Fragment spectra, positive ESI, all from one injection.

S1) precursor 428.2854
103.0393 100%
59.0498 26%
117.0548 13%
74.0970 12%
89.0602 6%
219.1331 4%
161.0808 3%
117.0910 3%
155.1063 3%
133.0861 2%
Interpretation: Ion C19H42NO9+, likely [M+NH4]+ of C19H38O9; structure open. RT 321 s.
Candidates, with the chance of each: COCCOCCOCCOCCOCCOCCOCC(=O)OC(C)(C)C as [M+NH4]+: 0.30 | COCCOCCOCCOCCOCCOCCOCCOCCOCCN as [M+H]+: 0.04 | CCCCOCCOCCOCCOCCOCCOCCOCC(=O)OC as [M+NH4]+: 0.03 | none of these: 0.63

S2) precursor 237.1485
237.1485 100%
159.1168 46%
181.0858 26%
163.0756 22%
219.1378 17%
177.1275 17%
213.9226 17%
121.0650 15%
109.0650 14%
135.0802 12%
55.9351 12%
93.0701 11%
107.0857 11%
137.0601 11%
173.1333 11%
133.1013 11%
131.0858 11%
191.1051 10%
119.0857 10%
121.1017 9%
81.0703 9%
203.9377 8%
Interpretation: The ion is C14H21O3+. RT 326 s.

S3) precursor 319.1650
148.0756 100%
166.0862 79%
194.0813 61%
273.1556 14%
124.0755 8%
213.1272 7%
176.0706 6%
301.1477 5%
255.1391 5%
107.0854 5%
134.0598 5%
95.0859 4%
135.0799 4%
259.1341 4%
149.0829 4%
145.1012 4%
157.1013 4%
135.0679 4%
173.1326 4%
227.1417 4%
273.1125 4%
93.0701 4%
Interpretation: Ion C17H23N2O4+, likely [M+H]+ of C17H22N2O4; structure open. RT 319 s.

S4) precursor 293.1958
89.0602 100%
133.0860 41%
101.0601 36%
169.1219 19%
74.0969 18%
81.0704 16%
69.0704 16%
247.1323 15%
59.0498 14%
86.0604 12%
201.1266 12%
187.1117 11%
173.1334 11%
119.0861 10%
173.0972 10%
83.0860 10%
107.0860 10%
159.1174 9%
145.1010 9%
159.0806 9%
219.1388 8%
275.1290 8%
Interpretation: Ion C14H29O6+, likely [M+H]+ of C14H28O6; structure open. RT 321 s.

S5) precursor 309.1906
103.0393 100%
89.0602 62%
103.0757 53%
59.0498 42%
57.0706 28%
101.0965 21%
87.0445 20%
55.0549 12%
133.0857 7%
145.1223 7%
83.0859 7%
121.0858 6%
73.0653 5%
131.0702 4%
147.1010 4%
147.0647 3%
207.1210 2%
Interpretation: Ion C14H29O7+, likely [M+H]+ of C14H28O7; structure open. RT 319 s.
Candidates for C14H28O7 [M+H]+, with the chance of each: 2-[2-[2-[2-(2-butoxyethoxy)ethoxy]ethoxy]ethoxy]acetic acid, CCCCOCCOCCOCCOCCOCC(=O)O: 0.41 | none of these: 0.59

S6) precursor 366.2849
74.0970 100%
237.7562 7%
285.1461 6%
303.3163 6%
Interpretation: The ion is C18H40NO6+. RT 322 s.

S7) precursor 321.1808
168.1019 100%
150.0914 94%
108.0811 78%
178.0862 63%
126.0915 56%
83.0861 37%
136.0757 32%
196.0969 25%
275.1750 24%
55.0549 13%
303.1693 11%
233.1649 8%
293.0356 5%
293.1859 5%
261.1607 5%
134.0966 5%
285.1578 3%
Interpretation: Ion C17H25N2O4+, likely [M+H]+ of C17H24N2O4; structure open. RT 324 s.

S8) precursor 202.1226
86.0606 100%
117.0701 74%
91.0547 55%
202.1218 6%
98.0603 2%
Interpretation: Ion C13H16NO+, likely [M+H]+ of C13H15NO; structure open. RT 321 s.

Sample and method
Source given for the study: environmental samples
MS platform: Q Exactive HF
Preparation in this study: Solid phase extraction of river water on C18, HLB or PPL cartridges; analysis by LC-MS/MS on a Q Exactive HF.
Study design: Comparison of three solid phase extraction sorbents (C18, HLB, PPL) for extracting dissolved organic matter from river water for non-targeted LC-MS/MS. Two water types (RH2O and aH2O) were extracted with each sorbent, alongside blanks and a QC mix.
This injection: material: river water dissolved organic matter; extract: HLB solid phase extraction
Study: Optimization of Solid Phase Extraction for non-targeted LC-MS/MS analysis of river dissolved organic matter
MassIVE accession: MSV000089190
